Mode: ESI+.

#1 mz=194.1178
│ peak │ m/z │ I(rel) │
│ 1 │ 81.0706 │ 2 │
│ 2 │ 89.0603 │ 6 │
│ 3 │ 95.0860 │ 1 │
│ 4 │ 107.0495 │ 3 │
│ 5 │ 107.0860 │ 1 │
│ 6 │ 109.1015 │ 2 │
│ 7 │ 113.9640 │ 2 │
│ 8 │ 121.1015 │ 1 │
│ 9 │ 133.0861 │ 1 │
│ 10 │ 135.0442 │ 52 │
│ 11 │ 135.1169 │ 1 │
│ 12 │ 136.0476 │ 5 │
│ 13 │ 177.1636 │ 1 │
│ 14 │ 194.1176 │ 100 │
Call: Ion formula C11H16NO2+; adduct and structure open. (p = 0.99). RT 313 s.
Peak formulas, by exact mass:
m/z 107.0495 C7H7O+
m/z 135.0442 C8H7O2+
m/z 194.1176 C11H16NO2+ (precursor)

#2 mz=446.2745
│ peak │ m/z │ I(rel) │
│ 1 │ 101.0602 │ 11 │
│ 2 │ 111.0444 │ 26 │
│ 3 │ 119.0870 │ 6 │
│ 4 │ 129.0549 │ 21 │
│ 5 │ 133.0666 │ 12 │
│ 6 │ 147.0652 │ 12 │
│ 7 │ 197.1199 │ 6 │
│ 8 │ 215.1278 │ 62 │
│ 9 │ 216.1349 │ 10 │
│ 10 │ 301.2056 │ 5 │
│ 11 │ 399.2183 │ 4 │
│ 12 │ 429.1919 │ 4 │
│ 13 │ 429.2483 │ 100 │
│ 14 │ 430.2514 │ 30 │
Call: Ion formula C22H40NO8+; adduct and structure open. (p = 1.00). RT 315 s.
Peak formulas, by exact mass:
m/z 101.0602 C5H9O2+
m/z 111.0444 C6H7O2+
m/z 129.0549 C6H9O3+
m/z 147.0652 C6H11O4+
m/z 215.1278 C11H19O4+
m/z 429.2483 C22H37O8+

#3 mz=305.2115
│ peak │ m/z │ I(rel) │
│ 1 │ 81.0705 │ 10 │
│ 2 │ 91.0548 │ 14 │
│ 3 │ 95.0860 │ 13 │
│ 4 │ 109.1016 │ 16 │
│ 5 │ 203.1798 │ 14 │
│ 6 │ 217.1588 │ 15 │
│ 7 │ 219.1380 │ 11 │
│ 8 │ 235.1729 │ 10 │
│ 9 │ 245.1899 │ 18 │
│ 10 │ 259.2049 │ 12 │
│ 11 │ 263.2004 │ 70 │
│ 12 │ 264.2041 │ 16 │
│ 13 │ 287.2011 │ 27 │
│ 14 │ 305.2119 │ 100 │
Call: Ion formula probably C19H29O3+. (p = 0.79). RT 318 s.
Peak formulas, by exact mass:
m/z 81.0705 C6H9+
m/z 91.0548 C7H7+
m/z 95.0860 C7H11+
m/z 109.1016 C8H13+
m/z 203.1798 C15H23+
m/z 217.1588 C15H21O+
m/z 219.1380 C14H19O2+
m/z 245.1899 C17H25O+
m/z 263.2004 C17H27O2+
m/z 287.2011 C19H27O2+
m/z 305.2119 C19H29O3+ (precursor)

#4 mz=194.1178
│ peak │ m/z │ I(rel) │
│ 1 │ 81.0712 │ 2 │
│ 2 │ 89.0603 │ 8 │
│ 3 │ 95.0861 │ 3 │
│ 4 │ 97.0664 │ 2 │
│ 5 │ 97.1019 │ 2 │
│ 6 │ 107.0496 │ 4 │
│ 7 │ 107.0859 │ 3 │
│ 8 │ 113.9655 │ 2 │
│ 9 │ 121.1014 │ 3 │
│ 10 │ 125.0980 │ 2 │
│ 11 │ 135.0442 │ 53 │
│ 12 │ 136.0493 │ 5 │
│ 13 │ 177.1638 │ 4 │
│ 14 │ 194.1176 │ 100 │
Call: Ion formula C11H16NO2+; adduct and structure open. (p = 1.00). RT 319 s.
Ranked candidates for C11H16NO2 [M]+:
(4-carboxyphenyl)methyl-trimethylazanium, C[N+](C)(C)Cc1ccc(C(=O)O)cc1, p=0.09
C[N+](C)(C)CC(=O)c1ccc(O)cc1 (in silico), p=0.05
something else, p=0.86
Peak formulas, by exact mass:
m/z 95.0861 C7H11+
m/z 97.1019 C7H13+
m/z 107.0496 C7H7O+
m/z 107.0859 C8H11+
m/z 121.1014 C9H13+
m/z 135.0442 C8H7O2+
m/z 194.1176 C11H16NO2+ (precursor)

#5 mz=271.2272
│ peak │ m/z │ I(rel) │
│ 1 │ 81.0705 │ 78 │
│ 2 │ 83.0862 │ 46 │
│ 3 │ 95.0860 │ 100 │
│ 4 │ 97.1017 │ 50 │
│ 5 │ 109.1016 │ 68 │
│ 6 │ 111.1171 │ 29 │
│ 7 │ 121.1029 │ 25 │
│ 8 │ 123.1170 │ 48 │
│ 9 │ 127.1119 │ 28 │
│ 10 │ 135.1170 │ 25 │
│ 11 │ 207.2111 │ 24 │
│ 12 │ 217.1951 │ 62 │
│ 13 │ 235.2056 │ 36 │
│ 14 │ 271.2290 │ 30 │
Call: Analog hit: 12-Hydroxy lauric acid | O=C(O)CCCCCCCCCCCO | [M+H]+ | delta +54.0470 | +C4H6. 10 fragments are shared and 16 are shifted. Formula C16H30O3, [M+H]+. The formula is firmer than the structure. RT 320 s.
Peak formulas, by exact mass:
m/z 81.0705 C6H9+
m/z 83.0862 C6H11+
m/z 95.0860 C7H11+
m/z 97.1017 C7H13+
m/z 109.1016 C8H13+
m/z 111.1171 C8H15+
m/z 127.1119 C8H15O+
m/z 135.1170 C10H15+
m/z 217.1951 C16H25+
m/z 235.2056 C16H27O+
m/z 271.2290 C16H31O3+ (precursor)

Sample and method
Listed for the study as a whole: Homo sapiens, environmental samples
Instrument: Orbitrap (Q-Exactive)
Study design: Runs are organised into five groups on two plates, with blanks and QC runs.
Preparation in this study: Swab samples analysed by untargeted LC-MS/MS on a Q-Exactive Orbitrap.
Run details: material: swab
Repository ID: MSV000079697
